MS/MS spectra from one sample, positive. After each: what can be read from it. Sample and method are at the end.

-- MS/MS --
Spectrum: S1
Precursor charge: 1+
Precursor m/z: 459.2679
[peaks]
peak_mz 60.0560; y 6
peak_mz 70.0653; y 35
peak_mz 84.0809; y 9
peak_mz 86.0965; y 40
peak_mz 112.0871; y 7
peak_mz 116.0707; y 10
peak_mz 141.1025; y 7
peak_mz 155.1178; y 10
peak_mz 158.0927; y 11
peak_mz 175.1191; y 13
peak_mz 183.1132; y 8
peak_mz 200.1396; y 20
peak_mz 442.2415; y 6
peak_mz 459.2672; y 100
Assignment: Likely formula C18H34N8O6 ([M+H]+, ion C18H35N8O6+). Likely class: Polypeptides. Confidence 0.95. It comes off at 0.5 min.
Assigned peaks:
- 70.0653 C4H8N+
- 84.0809 C5H10N+
- 86.0965 C5H12N+
- 112.0871 C5H10N3+
- 116.0707 C5H10NO2+
- 141.1025 C7H13N2O+
- 155.1178 C8H15N2O+
- 158.0927 C6H12N3O2+
- 175.1191 C6H15N4O2+
- 183.1132 C9H15N2O2+
- 200.1396 C9H18N3O2+
- 442.2415 C18H32N7O6+ loss of NH3
- 459.2672 C18H35N8O6+ (precursor)
Structure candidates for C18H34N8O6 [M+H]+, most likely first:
- CC(C)CC(NC(=O)C(N)CC(N)=O)C(=O)NCC(=O)NC(CCCNC(=N)N)C(=O)O (in silico): 0.12
- none of these: 0.88

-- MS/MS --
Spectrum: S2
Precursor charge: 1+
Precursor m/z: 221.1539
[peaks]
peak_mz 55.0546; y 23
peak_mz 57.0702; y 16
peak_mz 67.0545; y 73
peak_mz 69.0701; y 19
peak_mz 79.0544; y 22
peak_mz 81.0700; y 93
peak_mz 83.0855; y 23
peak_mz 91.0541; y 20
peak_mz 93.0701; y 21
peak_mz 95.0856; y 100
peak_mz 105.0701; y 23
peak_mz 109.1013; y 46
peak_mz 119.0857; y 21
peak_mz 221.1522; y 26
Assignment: The ion is C14H21O2+. Confidence 1.00. It comes off at 0.2 min.
Assigned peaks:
- 55.0546 C4H7+
- 57.0702 C4H9+
- 67.0545 C5H7+
- 69.0701 C5H9+
- 79.0544 C6H7+
- 81.0700 C6H9+
- 83.0855 C6H11+
- 91.0541 C7H7+
- 93.0701 C7H9+
- 95.0856 C7H11+
- 105.0701 C8H9+
- 109.1013 C8H13+
- 119.0857 C9H11+
- 221.1522 C14H21O2+ (precursor)

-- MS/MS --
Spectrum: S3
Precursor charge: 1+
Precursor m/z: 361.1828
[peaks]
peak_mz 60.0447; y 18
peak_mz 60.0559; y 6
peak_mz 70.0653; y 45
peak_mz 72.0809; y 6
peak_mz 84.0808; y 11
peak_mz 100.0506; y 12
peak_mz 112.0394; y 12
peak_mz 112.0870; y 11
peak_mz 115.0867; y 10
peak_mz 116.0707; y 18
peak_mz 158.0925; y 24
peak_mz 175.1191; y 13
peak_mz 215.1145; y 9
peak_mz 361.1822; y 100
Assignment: Likely formula C13H24N6O6 ([M+H]+, ion C13H25N6O6+). Likely class: Polypeptides. Confidence 0.99. It comes off at 0.3 min.
Assigned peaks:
- 60.0447 C2H6NO+
- 70.0653 C4H8N+
- 72.0809 C4H10N+
- 84.0808 C5H10N+
- 100.0506 C3H6N3O+
- 112.0394 C5H6NO2+
- 112.0870 C5H10N3+
- 115.0867 C5H11N2O+
- 116.0707 C5H10NO2+
- 158.0925 C6H12N3O2+
- 175.1191 C6H15N4O2+
- 215.1145 C8H15N4O3+
- 361.1822 C13H25N6O6+ (precursor)

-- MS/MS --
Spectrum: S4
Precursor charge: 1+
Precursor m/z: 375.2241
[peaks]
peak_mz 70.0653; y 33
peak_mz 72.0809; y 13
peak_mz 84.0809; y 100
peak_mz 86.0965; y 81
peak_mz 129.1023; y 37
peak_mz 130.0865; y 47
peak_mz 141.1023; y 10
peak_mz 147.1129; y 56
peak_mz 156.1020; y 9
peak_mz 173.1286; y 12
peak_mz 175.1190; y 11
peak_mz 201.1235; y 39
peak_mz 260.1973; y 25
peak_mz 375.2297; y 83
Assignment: No annotation. It comes off at 0.4 min.

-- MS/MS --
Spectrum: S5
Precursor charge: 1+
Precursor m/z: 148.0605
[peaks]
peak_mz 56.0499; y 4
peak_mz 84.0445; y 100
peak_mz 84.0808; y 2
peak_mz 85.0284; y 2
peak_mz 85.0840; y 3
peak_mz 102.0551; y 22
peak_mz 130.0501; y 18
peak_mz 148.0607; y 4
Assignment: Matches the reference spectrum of glutamic acid. Formula C5H9NO4, ion [M+H]+, structure NC(CCC(=O)O)C(=O)O. Isomers are not excluded. (Carboxylic acids and derivatives). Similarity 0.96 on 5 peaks. It comes off at 0.3 min.
Assigned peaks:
- 56.0499 C3H6N+ loss of C2H4O4
- 84.0445 C4H6NO+ loss of CH2O2 + H2O
- 85.0284 C4H5O2+ loss of CH5NO2
- 102.0551 C4H8NO2+ loss of CH2O2
- 130.0501 C5H8NO3+ loss of H2O
- 148.0607 C5H10NO4+ (precursor)

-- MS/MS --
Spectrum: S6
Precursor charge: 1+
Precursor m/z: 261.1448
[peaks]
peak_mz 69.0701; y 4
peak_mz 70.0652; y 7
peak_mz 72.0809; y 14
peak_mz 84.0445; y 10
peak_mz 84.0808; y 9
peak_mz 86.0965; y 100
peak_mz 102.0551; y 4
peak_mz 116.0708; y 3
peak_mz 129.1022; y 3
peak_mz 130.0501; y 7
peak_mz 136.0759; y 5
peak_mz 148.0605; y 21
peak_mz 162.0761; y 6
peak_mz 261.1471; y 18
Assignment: C11H20N2O5, seen as [M+H]+. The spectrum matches Leu-Glu, C(=O)(O)C(CCC(=O)O)NC(=O)C(N)CC(C)C (MSI level 2). No standard was run, so an isomer is possible. Compound class: Carboxylic acids and derivatives. It comes off at 0.6 min.
Assigned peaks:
- 69.0701 C5H9+
- 70.0652 C4H8N+
- 72.0809 C4H10N+
- 84.0445 C4H6NO+
- 84.0808 C5H10N+
- 86.0965 C5H12N+
- 102.0551 C4H8NO2+
- 116.0708 C5H10NO2+
- 129.1022 C6H13N2O+
- 130.0501 C5H8NO3+
- 136.0759 C8H10NO+
- 148.0605 C5H10NO4+
- 162.0761 C6H12NO4+ loss of C5H9NO
- 261.1471 C11H21N2O5+ (precursor)

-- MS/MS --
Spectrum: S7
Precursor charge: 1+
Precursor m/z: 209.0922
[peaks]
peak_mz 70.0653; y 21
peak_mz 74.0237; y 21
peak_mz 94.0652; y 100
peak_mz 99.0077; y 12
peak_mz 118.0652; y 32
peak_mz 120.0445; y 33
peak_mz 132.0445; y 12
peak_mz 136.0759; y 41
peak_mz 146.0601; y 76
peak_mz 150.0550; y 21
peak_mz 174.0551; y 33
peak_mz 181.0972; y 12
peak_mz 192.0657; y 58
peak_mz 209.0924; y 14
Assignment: [M+H]+, C10H12N2O3, Nc1ccccc1C(=O)CC(N)C(=O)O, Kynurenine [level 2]. Belongs to Organic oxygen compounds / Organooxygen compounds. It comes off at 0.6 min.
Assigned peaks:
- 74.0237 C2H4NO2+
- 94.0652 C6H8N+
- 99.0077 C4H3O3+
- 118.0652 C8H8N+ loss of C2H5NO3
- 120.0445 C7H6NO+ loss of C3H7NO2
- 132.0445 C8H6NO+ loss of C2H7NO2
- 136.0759 C8H10NO+ loss of C2H3NO2
- 146.0601 C9H8NO+ loss of CH5NO2
- 150.0550 C8H8NO2+ loss of C2H5NO
- 174.0551 C10H8NO2+ loss of H2O + NH3
- 192.0657 C10H10NO3+ loss of NH3
- 209.0924 C10H13N2O3+ (precursor)

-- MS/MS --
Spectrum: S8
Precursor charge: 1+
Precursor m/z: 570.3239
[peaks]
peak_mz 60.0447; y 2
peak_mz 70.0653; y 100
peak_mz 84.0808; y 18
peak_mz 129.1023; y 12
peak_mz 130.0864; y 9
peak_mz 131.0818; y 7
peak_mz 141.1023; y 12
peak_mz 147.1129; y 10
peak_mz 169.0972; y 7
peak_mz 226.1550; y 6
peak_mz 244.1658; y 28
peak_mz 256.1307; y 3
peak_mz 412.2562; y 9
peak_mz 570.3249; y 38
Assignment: Likely formula C25H43N7O8 ([M+H]+, ion C25H44N7O8+). Likely class: Polypeptides. Confidence 1.00. It comes off at 0.5 min.
Assigned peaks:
- 70.0653 C4H8N+
- 84.0808 C5H10N+
- 129.1023 C6H13N2O+
- 130.0864 C6H12NO2+
- 131.0818 C5H11N2O2+
- 141.1023 C7H13N2O+
- 147.1129 C6H15N2O2+
- 169.0972 C8H13N2O2+
- 226.1550 C11H20N3O2+
- 244.1658 C11H22N3O3+
- 412.2562 C19H34N5O5+
- 570.3249 C25H44N7O8+ (precursor)
Structure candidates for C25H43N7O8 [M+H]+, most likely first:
- CC(NC(=O)C(N)CO)C(=O)N1CCCC1C(=O)NC(C)C(=O)N1CCCC1C(=O)NC(CCCCN)C(=O)O (in silico): 0.17
- none of these: 0.83

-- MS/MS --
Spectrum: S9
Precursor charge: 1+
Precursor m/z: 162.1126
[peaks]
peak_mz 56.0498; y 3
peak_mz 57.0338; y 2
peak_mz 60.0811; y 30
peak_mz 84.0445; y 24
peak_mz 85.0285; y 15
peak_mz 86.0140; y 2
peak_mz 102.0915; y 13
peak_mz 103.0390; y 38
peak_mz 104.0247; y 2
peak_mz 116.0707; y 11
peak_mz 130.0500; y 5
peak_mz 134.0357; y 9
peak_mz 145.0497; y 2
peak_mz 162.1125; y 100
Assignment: The ion is C7H16NO3+. Likely class: Organonitrogen compounds. Confidence 1.00. It comes off at 0.3 min.
Assigned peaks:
- 56.0498 C3H6N+
- 57.0338 C3H5O+
- 60.0811 C3H10N+
- 84.0445 C4H6NO+ loss of C3H10O2
- 85.0285 C4H5O2+ loss of C3H11NO
- 102.0915 C5H12NO+ loss of C2H4O2
- 103.0390 C4H7O3+ loss of C3H9N
- 116.0707 C5H10NO2+ loss of C2H6O
- 162.1125 C7H16NO3+ (precursor)

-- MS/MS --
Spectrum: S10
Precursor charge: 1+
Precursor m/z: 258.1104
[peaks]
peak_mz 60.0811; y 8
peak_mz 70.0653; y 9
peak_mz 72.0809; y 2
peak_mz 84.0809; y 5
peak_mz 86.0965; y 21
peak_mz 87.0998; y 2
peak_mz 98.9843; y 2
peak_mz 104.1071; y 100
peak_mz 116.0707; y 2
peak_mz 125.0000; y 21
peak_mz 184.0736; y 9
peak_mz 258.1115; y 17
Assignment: Unassigned. It comes off at 0.4 min.

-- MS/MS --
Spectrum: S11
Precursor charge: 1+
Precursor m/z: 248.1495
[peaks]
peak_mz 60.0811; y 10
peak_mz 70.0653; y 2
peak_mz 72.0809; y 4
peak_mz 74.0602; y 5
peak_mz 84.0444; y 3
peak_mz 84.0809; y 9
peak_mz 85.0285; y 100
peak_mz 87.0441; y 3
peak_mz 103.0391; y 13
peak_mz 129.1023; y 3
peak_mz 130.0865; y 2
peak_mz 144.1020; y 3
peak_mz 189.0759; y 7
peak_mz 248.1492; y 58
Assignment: [M+H]+ of CAR 4:0;O, C11H21NO5; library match, given at the level the spectrum supports. Belongs to acylcarnitine. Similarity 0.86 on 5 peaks. It comes off at 0.3 min.
Assigned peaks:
- 60.0811 C3H10N+
- 85.0285 C4H5O2+
- 103.0391 C4H7O3+
- 144.1020 C7H14NO2+
- 189.0759 C8H13O5+ loss of C3H9N
- 248.1492 C11H22NO5+ (precursor)

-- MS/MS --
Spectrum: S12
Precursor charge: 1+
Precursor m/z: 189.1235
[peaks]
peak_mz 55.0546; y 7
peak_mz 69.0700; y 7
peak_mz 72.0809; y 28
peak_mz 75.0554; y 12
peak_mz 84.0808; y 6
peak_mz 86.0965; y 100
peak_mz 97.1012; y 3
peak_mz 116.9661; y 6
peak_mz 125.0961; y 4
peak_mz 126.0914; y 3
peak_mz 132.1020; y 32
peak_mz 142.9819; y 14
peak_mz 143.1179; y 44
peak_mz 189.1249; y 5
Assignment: Likely formula C8H16N2O3 ([M+H]+, ion C8H17N2O3+). Likely class: Carboxylic acids and derivatives. Confidence 0.93. It comes off at 0.7 min.
Assigned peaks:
- 55.0546 C4H7+
- 69.0700 C5H9+
- 72.0809 C4H10N+
- 75.0554 C2H7N2O+
- 84.0808 C5H10N+
- 86.0965 C5H12N+
- 132.1020 C6H14NO2+ loss of C2H3NO
- 143.1179 C7H15N2O+ loss of CH2O2
- 189.1249 C8H17N2O3+ (precursor)
Structure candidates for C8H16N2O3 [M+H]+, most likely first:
- Gly-Ile, CCC(C)C(NC(=O)CN)C(=O)O: 0.07
- Gly-Leu, CC(C)CC(NC(=O)CN)C(=O)O: 0.07
- none of these: 0.86

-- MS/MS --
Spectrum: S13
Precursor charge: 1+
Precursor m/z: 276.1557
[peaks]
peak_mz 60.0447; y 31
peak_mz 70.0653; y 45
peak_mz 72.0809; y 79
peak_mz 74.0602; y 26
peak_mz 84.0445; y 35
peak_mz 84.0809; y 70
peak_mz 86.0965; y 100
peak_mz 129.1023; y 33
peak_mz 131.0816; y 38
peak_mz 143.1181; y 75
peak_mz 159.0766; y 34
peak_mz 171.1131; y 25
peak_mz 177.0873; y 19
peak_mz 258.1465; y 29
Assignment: Likely formula C11H21N3O5 ([M+H]+, ion C11H22N3O5+). Likely class: Carboxylic acids and derivatives. Confidence 0.96. It comes off at 0.5 min.
Assigned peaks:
- 60.0447 C2H6NO+
- 70.0653 C4H8N+
- 72.0809 C4H10N+
- 74.0602 C3H8NO+
- 84.0445 C4H6NO+
- 84.0809 C5H10N+
- 86.0965 C5H12N+
- 129.1023 C6H13N2O+
- 131.0816 C5H11N2O2+
- 143.1181 C7H15N2O+
- 159.0766 C6H11N2O3+
- 171.1131 C8H15N2O2+
- 177.0873 C6H13N2O4+ loss of C5H9NO

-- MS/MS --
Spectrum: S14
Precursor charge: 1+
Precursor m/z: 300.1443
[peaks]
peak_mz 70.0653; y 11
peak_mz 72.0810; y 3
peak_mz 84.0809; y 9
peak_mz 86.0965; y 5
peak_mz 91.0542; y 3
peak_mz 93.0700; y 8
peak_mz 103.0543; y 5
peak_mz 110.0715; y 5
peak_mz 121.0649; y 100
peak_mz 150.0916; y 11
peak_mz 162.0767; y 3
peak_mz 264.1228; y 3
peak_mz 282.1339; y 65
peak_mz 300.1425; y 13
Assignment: Likely formula C14H21NO6 ([M+H]+, ion C14H22NO6+). Confidence 0.99. It comes off at 0.4 min.
Assigned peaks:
- 70.0653 C4H8N+
- 84.0809 C5H10N+
- 86.0965 C5H12N+
- 93.0700 C7H9+
- 103.0543 C8H7+
- 121.0649 C8H9O+
- 150.0916 C9H12NO+
- 282.1339 C14H20NO5+ loss of H2O
- 300.1425 C14H22NO6+ (precursor)

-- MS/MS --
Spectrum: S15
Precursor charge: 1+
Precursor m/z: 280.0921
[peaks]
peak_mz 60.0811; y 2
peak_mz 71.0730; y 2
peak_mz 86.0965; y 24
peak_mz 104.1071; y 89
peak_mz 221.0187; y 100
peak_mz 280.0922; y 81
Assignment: Putatively Glycero-3-phosphocholine (C8H20NO6P, [M+Na]+): OC(CO)COP(=O)([O-])OCC[N+](C)(C)C. Belongs to Lipids and lipid-like molecules / Glycerophospholipids. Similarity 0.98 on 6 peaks. It comes off at 0.3 min.
Assigned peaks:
- 60.0811 C3H10N+ protonated trimethylamine
- 86.0965 C5H12N+
- 104.1071 C5H14NO+ choline
- 221.0187 C5H11NaO6P+ loss of C3H9N
- 280.0922 C8H20NNaO6P+ (precursor)

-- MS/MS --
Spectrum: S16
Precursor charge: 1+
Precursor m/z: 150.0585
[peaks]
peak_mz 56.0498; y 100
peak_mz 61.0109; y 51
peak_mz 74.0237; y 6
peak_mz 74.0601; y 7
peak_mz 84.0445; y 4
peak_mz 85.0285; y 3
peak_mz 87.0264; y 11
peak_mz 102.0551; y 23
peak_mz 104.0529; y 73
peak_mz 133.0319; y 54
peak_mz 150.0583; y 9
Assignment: Methionine, C5H11NO2S, [M+H]+, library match (level 2). SMILES CSCCC(N)C(=O)O. (Organic acids and derivatives / Carboxylic acids and derivatives). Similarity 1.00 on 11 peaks. It comes off at 0.3 min.
Assigned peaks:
- 56.0498 C3H6N+ loss of C2H6O2S
- 61.0109 C2H5S+ loss of C3H7NO2
- 74.0237 C2H4NO2+ loss of C3H8S
- 74.0601 C3H8NO+ loss of C2H4OS
- 84.0445 C4H6NO+ loss of CH6OS
- 85.0285 C4H5O2+ loss of CH7NS
- 87.0264 C4H7S+ loss of CH5NO2
- 102.0551 C4H8NO2+ loss of CH4S
- 104.0529 C4H10NS+ loss of CH2O2
- 133.0319 C5H9O2S+ loss of NH3
- 150.0583 C5H12NO2S+ (precursor)

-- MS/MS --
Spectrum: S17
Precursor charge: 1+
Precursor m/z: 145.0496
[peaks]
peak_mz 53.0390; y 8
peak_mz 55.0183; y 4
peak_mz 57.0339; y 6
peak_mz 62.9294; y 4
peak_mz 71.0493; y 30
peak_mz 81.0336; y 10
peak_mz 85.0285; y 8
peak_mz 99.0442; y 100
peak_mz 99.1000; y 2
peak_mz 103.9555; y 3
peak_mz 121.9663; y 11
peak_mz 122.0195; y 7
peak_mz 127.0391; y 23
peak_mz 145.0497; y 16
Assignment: The ion is C6H9O4+. Confidence 1.00. It comes off at 0.6 min.
Assigned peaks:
- 53.0390 C4H5+ loss of C2H4O4
- 55.0183 C3H3O+ loss of C3H6O3
- 57.0339 C3H5O+ loss of C3H4O3
- 71.0493 C4H7O+ loss of C2H2O3
- 81.0336 C5H5O+ loss of CH2O2 + H2O
- 85.0285 C4H5O2+ loss of C2H4O2
- 99.0442 C5H7O2+ loss of CH2O2
- 127.0391 C6H7O3+ loss of H2O
- 145.0497 C6H9O4+ (precursor)

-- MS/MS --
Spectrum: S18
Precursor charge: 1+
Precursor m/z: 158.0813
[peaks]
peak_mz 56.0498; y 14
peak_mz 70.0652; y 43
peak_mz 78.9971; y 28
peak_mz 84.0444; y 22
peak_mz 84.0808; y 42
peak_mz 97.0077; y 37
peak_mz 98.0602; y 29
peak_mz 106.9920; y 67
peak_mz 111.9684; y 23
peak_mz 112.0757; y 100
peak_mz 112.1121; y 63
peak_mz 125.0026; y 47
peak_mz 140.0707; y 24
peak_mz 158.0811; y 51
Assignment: The ion is C7H12NO3+. Confidence 0.94. It comes off at 0.7 min.
Assigned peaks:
- 56.0498 C3H6N+
- 70.0652 C4H8N+ loss of C3H4O3
- 84.0444 C4H6NO+ loss of C3H6O2
- 84.0808 C5H10N+ loss of C2H2O3
- 98.0602 C5H8NO+ loss of C2H4O2
- 112.0757 C6H10NO+ loss of CH2O2
- 140.0707 C7H10NO2+ loss of H2O
- 158.0811 C7H12NO3+ (precursor)

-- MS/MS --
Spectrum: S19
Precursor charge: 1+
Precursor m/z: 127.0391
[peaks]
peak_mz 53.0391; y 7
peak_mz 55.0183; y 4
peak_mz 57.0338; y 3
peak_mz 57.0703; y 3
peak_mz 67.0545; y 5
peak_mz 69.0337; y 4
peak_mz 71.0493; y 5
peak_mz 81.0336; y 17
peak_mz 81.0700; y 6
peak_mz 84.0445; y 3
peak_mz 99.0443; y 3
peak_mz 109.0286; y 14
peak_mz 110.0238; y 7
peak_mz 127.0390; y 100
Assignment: The ion is C6H7O3+. Confidence 1.00. It comes off at 0.2 min.
Assigned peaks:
- 53.0391 C4H5+ loss of C2H2O3
- 55.0183 C3H3O+ loss of C3H4O2
- 57.0338 C3H5O+ loss of C3H2O2
- 69.0337 C4H5O+ loss of C2H2O2
- 71.0493 C4H7O+ loss of C2O2
- 81.0336 C5H5O+ loss of CH2O2
- 99.0443 C5H7O2+ loss of CO
- 109.0286 C6H5O2+ loss of H2O
- 127.0390 C6H7O3+ (precursor)

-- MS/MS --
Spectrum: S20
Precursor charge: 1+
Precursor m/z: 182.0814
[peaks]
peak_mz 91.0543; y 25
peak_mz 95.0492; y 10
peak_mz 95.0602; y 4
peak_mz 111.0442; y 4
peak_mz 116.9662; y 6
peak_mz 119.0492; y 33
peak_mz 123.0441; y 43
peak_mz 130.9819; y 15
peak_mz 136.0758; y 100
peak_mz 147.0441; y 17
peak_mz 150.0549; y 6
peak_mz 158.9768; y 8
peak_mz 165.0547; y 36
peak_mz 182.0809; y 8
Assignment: C9H11NO3, seen as [M+H]+. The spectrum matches Tyrosine, NC(Cc1ccc(O)cc1)C(=O)O (MSI level 2). Belongs to Organic acids and derivatives > Carboxylic acids and derivatives. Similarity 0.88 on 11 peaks. It comes off at 0.6 min.
Assigned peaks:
- 91.0543 C7H7+ loss of C2H5NO3
- 95.0492 C6H7O+ loss of C3H5NO2
- 119.0492 C8H7O+ loss of CH5NO2
- 123.0441 C7H7O2+ loss of C2H5NO
- 136.0758 C8H10NO+ loss of CH2O2
- 147.0441 C9H7O2+ loss of H2O + NH3
- 165.0547 C9H9O3+ loss of NH3
- 182.0809 C9H12NO3+ (precursor)

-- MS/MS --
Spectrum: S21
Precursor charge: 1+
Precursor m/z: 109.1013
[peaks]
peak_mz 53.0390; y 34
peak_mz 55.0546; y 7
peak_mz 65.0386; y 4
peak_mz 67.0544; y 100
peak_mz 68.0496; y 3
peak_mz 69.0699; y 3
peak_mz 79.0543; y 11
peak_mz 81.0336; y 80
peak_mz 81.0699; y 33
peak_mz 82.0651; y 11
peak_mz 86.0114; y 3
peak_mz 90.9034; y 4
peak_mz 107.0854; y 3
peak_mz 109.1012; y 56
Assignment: The ion is C8H13+. Possibly formed in the source. Confidence 1.00. It comes off at 0.7 min.
Assigned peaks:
- 53.0390 C4H5+ loss of C4H8
- 55.0546 C4H7+ loss of C4H6
- 67.0544 C5H7+ loss of C3H6
- 79.0543 C6H7+ loss of C2H6
- 81.0699 C6H9+ loss of C2H4
- 109.1012 C8H13+ (precursor)

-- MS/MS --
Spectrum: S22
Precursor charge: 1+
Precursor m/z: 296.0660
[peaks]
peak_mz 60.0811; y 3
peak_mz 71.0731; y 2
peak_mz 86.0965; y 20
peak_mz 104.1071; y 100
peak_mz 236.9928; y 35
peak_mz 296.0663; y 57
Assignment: C8H20NO6P, seen as [M+K]+; assigned to Glycero-3-phosphocholine, C[N+](C)(C)CCOP(=O)([O-])OCC(O)CO. Likely class: Glycerophospholipids. Confidence 0.95. It comes off at 0.3 min.
Assigned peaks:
- 86.0965 C5H12N+
- 104.1071 C5H14NO+ choline
- 236.9928 C5H11KO6P+ loss of C3H9N
- 296.0663 C8H20KNO6P+ (precursor)
Structure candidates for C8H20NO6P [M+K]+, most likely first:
- Glycero-3-phosphocholine, C[N+](C)(C)CCOP(=O)([O-])OCC(O)CO: 0.95
- none of these: 0.05

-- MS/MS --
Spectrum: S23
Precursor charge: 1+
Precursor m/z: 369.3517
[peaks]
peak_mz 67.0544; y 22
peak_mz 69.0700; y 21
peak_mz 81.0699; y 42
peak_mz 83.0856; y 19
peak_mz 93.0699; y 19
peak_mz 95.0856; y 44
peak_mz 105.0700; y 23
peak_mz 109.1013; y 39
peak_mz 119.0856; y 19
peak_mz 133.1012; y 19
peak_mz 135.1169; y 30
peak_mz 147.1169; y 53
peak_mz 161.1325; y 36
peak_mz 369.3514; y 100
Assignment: Formula only (level 4): ion C27H45+; adduct uncertain. It comes off at 0.5 min.
Assigned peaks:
- 67.0544 C5H7+
- 69.0700 C5H9+
- 81.0699 C6H9+
- 83.0856 C6H11+
- 93.0699 C7H9+
- 95.0856 C7H11+
- 105.0700 C8H9+
- 109.1013 C8H13+
- 119.0856 C9H11+
- 133.1012 C10H13+
- 135.1169 C10H15+
- 147.1169 C11H15+
- 161.1325 C12H17+
- 369.3514 C27H45+ (precursor)

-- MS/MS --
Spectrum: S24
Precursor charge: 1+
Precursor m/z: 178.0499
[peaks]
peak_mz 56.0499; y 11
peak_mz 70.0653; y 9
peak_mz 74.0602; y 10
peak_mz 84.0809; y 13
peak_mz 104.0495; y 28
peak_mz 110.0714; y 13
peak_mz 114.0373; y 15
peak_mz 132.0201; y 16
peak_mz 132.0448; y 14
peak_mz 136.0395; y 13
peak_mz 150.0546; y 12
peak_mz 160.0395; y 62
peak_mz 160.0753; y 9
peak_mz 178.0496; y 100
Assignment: The ion is C9H8NO3+. Confidence 0.98. It comes off at 0.3 min.
Assigned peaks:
- 104.0495 C7H6N+ loss of C2H2O3
- 132.0448 C8H6NO+ loss of CH2O2
- 136.0395 C7H6NO2+ loss of C2H2O
- 150.0546 C8H8NO2+ loss of CO
- 160.0395 C9H6NO2+ loss of H2O
- 178.0496 C9H8NO3+ (precursor)

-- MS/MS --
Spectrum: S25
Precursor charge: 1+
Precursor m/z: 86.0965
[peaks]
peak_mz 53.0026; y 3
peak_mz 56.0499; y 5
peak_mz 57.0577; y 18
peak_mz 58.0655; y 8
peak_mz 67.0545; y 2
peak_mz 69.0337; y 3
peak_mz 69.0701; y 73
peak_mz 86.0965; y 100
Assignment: The ion is C5H12N+. Confidence 1.00. It comes off at 0.4 min.
Assigned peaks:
- 56.0499 C3H6N+ loss of C2H6
- 58.0655 C3H8N+ loss of C2H4
- 69.0701 C5H9+ loss of NH3
- 86.0965 C5H12N+ (precursor)

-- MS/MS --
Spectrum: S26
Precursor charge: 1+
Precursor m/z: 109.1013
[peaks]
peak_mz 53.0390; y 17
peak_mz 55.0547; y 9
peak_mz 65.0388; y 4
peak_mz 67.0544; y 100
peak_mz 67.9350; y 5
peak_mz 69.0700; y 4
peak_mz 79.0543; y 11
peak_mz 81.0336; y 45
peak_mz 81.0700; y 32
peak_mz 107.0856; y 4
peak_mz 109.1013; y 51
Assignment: The ion is C8H13+. Confidence 1.00. It comes off at 0.2 min.
Assigned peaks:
- 53.0390 C4H5+ loss of C4H8
- 55.0547 C4H7+ loss of C4H6
- 65.0388 C5H5+ loss of C3H8
- 67.0544 C5H7+ loss of C3H6
- 79.0543 C6H7+ loss of C2H6
- 81.0700 C6H9+ loss of C2H4
- 109.1013 C8H13+ (precursor)

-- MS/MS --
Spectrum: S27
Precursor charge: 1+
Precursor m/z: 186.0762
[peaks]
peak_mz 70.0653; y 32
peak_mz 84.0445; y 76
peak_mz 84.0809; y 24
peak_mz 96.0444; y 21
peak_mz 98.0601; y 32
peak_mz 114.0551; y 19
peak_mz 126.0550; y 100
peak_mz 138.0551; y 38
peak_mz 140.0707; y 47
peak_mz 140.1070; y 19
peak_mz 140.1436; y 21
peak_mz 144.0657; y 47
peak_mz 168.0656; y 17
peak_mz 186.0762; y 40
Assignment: The ion is C8H12NO4+. Confidence 1.00. It comes off at 0.6 min.
Assigned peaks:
- 70.0653 C4H8N+
- 84.0445 C4H6NO+
- 84.0809 C5H10N+
- 96.0444 C5H6NO+ loss of C3H6O3
- 98.0601 C5H8NO+ loss of C3H4O3
- 114.0551 C5H8NO2+ loss of C3H4O2
- 126.0550 C6H8NO2+ loss of C2H4O2
- 138.0551 C7H8NO2+ loss of CH4O2
- 140.0707 C7H10NO2+ loss of CH2O2
- 144.0657 C6H10NO3+ loss of C2H2O
- 168.0656 C8H10NO3+ loss of H2O
- 186.0762 C8H12NO4+ (precursor)

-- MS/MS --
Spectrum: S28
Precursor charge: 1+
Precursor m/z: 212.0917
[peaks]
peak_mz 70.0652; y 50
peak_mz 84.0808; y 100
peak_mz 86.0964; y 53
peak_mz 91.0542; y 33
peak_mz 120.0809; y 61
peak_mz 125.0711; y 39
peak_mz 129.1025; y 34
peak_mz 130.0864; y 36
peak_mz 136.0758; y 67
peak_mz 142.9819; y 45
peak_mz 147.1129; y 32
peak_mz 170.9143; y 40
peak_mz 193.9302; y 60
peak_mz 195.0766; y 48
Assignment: Likely formula C10H13NO4 ([M+H]+, ion C10H14NO4+). Confidence 0.91. It comes off at 0.7 min.
Assigned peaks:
- 70.0652 C4H8N+
- 84.0808 C5H10N+
- 91.0542 C7H7+
- 120.0809 C8H10N+ loss of C2H4O4
- 130.0864 C6H12NO2+ loss of C4H2O2
- 136.0758 C8H10NO+ loss of C2H4O3
Structure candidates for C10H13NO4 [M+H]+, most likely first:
- 6-Maleimidocaproic acid, O=C(O)CCCCCN1C(=O)C=CC1=O: 0.39
- 2-(2,5-dioxopyrrol-1-yl)-4-methylpentanoic acid, CC(C)CC(C(=O)O)N1C(=O)C=CC1=O: 0.09
- 2-(2,5-dioxopyrrol-1-yl)-3-methylpentanoic acid, CCC(C)C(C(=O)O)N1C(=O)C=CC1=O: 0.04
- 2-(2,5-dioxopyrrol-1-yl)hexanoic acid, CCCCC(C(=O)O)N1C(=O)C=CC1=O: 0.03
- none of these: 0.45

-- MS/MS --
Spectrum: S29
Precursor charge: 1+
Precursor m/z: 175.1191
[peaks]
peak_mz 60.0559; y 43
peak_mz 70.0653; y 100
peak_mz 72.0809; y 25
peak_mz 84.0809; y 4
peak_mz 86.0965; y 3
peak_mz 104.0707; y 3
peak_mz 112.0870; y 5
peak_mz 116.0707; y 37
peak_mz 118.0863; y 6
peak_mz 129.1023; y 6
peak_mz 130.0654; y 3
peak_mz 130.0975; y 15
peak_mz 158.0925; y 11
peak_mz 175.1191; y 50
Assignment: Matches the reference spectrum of Arginine. Formula C6H14N4O2, ion [M+H]+, structure N=C(N)NCCCC(N)C(=O)O. Belongs to Carboxylic acids and derivatives. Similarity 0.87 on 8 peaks. It comes off at 0.5 min.
Assigned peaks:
- 70.0653 C4H8N+
- 72.0809 C4H10N+
- 112.0870 C5H10N3+ loss of CH5NO2
- 116.0707 C5H10NO2+ loss of CH5N3
- 130.0975 C5H12N3O+ loss of CH3NO
- 158.0925 C6H12N3O2+ loss of NH3
- 175.1191 C6H15N4O2+ (precursor)

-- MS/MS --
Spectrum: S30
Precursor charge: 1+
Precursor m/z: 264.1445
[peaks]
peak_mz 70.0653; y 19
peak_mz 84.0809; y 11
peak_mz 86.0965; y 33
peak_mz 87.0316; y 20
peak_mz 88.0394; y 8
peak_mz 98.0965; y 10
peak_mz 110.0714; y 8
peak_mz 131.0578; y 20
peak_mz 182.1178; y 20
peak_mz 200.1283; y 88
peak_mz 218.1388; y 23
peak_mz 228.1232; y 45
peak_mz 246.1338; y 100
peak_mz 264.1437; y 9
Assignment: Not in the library, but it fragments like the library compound (CC(C)(C)C(N)C(=O)OCC(=O)C(O)C(O)C(O)CO) offset by -30.0106 = -CH2O. 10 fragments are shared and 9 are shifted. Formula C11H21NO6, [M+H]+. The formula is firmer than the structure. It comes off at 0.5 min.
Assigned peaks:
- 84.0809 C5H10N+
- 86.0965 C5H12N+
- 98.0965 C6H12N+
- 182.1178 C10H16NO2+ loss of CH6O4
- 200.1283 C10H18NO3+ loss of CH2O2 + H2O
- 218.1388 C10H20NO4+ loss of CH2O2
- 228.1232 C11H18NO4+ loss of 2 H2O
- 246.1338 C11H20NO5+ loss of H2O
- 264.1437 C11H22NO6+ (precursor)

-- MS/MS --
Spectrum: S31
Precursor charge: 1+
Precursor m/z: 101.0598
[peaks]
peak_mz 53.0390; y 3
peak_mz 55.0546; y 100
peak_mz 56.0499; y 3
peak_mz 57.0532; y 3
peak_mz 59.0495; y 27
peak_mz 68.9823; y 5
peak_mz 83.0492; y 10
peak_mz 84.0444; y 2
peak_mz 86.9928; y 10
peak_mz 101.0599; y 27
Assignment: Likely formula C5H8O2 ([M+H]+, ion C5H9O2+). Confidence 0.99. It comes off at 0.3 min.
Assigned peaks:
- 55.0546 C4H7+ loss of CH2O2
- 59.0495 C3H7O+ loss of C2H2O
- 83.0492 C5H7O+ loss of H2O
- 101.0599 C5H9O2+ (precursor)
Structure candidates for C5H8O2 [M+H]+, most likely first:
- 5-valerolactone, O=C1CCCCO1: 0.44
- Gamma-Valerolactone, CC1CCC(=O)O1: 0.05
- none of these: 0.51

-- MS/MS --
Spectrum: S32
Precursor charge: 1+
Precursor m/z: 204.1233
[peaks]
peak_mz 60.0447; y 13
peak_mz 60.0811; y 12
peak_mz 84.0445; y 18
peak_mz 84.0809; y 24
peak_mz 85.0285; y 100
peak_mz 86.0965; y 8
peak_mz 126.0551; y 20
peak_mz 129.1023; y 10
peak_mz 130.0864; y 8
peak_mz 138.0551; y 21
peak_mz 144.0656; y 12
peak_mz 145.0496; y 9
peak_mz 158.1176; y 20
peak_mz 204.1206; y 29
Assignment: The ion is C9H18NO4+. Confidence 1.00. It comes off at 0.5 min.
Assigned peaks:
- 60.0447 C2H6NO+
- 60.0811 C3H10N+
- 84.0445 C4H6NO+
- 84.0809 C5H10N+
- 85.0285 C4H5O2+
- 86.0965 C5H12N+
- 126.0551 C6H8NO2+ loss of C3H10O2
- 130.0864 C6H12NO2+ loss of C3H6O2
- 138.0551 C7H8NO2+ loss of C2H10O2
- 144.0656 C6H10NO3+ loss of C3H8O
- 145.0496 C6H9O4+ loss of C3H9N
- 158.1176 C8H16NO2+ loss of CH2O2

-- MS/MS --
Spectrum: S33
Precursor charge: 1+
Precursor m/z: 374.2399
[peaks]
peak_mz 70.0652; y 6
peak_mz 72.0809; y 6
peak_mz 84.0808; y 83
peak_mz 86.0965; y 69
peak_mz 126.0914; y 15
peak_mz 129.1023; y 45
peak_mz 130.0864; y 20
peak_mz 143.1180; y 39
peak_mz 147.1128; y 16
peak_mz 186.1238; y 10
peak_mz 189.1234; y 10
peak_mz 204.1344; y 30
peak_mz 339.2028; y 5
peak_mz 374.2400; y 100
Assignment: Likely formula C16H31N5O5 ([M+H]+, ion C16H32N5O5+). Likely class: Polypeptides. Confidence 0.99. It comes off at 0.5 min.
Assigned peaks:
- 70.0652 C4H8N+
- 72.0809 C4H10N+
- 84.0808 C5H10N+
- 86.0965 C5H12N+
- 126.0914 C7H12NO+
- 129.1023 C6H13N2O+
- 130.0864 C6H12NO2+
- 143.1180 C7H15N2O+
- 147.1128 C6H15N2O2+
- 186.1238 C8H16N3O2+
- 189.1234 C8H17N2O3+
- 204.1344 C8H18N3O3+
- 339.2028 C16H27N4O4+ loss of H2O + NH3
- 374.2400 C16H32N5O5+ (precursor)
Structure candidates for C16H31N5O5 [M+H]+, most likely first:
- CC(C)CC(NC(=O)CN)C(=O)NCC(=O)NC(CCCCN)C(=O)O (in silico): 0.19
- none of these: 0.81

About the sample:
Mass spectrometer: Q Exactive
Preparation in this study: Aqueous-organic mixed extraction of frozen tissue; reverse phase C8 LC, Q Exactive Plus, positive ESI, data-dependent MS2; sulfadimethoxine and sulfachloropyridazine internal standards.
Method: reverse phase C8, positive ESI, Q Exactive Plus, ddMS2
Run type: pooled QC
Dataset: Mice GIMap Large-Intestine Positive
MassIVE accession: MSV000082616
